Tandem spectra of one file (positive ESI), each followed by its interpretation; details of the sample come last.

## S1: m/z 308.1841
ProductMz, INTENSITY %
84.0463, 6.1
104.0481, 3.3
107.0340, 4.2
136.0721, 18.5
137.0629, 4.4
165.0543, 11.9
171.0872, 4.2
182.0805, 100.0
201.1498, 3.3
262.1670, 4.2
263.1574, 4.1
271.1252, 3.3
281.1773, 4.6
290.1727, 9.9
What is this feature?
Likely formula C17H25NO4 ([M+H]+, ion C17H26NO4+). tR 4.3 min.
Peak assignments: 107.0340 C3H7O4+; 165.0543 C9H9O3+; 182.0805 C9H12NO3+; 281.1773 C16H25O4+ loss of HCN; 290.1727 C17H24NO3+ loss of H2O
Possible structures for C17H25NO4 [M+H]+ (probability): Tyr-C8:0, CCCCCCCC(=O)NC(Cc1ccc(O)cc1)C(=O)O 0.18; other 0.82

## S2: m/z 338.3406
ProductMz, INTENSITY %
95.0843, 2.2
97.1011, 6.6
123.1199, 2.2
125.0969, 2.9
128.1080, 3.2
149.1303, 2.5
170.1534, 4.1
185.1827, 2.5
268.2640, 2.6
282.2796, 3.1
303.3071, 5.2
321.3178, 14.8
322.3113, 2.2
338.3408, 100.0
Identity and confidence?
Composition C22H44NO+; not identified further. tR 8.5 min.
Peak assignments: 95.0843 C7H11+; 97.1011 C7H13+; 125.0969 C8H13O+; 128.1080 C7H14NO+; 170.1534 C10H20NO+; 268.2640 C17H34NO+ loss of C5H10; 282.2796 C18H36NO+ loss of C4H8; 303.3071 C22H39+ loss of H2O + NH3; 321.3178 C22H41O+ loss of NH3; 322.3113 C21H40NO+ loss of CH4; 338.3408 precursor

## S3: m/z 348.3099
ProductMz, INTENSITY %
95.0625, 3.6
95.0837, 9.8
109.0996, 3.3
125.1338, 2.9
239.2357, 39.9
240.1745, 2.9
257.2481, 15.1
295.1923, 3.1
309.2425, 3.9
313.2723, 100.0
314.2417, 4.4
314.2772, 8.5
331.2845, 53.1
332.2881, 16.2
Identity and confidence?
C19H38O4, [M+NH4]+: MG 16:0 or an isomer (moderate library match). Compound class: monoacylglycerol. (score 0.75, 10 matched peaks). tR 7.2 min.
Peak assignments: 95.0837 C7H11+; 109.0996 C8H13+; 239.2357 C16H31O+; 257.2481 C16H33O2+ loss of C3H9NO2; 313.2723 C19H37O3+ loss of H2O + NH3; 331.2845 C19H39O4+ loss of NH3

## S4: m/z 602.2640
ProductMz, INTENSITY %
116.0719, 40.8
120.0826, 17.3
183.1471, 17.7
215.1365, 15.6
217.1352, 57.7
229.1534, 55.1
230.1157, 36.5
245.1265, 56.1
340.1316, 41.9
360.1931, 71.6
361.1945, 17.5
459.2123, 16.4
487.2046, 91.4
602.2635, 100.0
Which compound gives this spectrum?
Likely formula C29H39N5O7S ([M+H]+, ion C29H40N5O7S+). tR 3.4 min.
Peak assignments: 116.0719 C5H10NO2+; 120.0826 C5H14NS+; 229.1534 C11H21N2O3+; 602.2635 precursor
Possible structures for C29H39N5O7S [M+H]+ (probability): CSCCC(NC(=O)C1CCC(=O)N1)C(=O)N1CCCC1C(=O)NC(Cc1ccccc1)C(=O)N1CCCC1C(=O)O (in silico) 0.15; other 0.85

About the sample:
Source: Staphylococcus pasteuri
Acquired on: maXis
Study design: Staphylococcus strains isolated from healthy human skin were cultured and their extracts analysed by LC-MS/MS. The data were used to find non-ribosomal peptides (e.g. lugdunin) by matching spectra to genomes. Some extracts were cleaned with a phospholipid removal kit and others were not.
Sample metadata: material: bacterial culture supernatant extract; medium: Tryptic Soy Broth; extract: methanol; setting: healthy human skin isolate
Project: Staphylococcus healthy skin isolates
Accession: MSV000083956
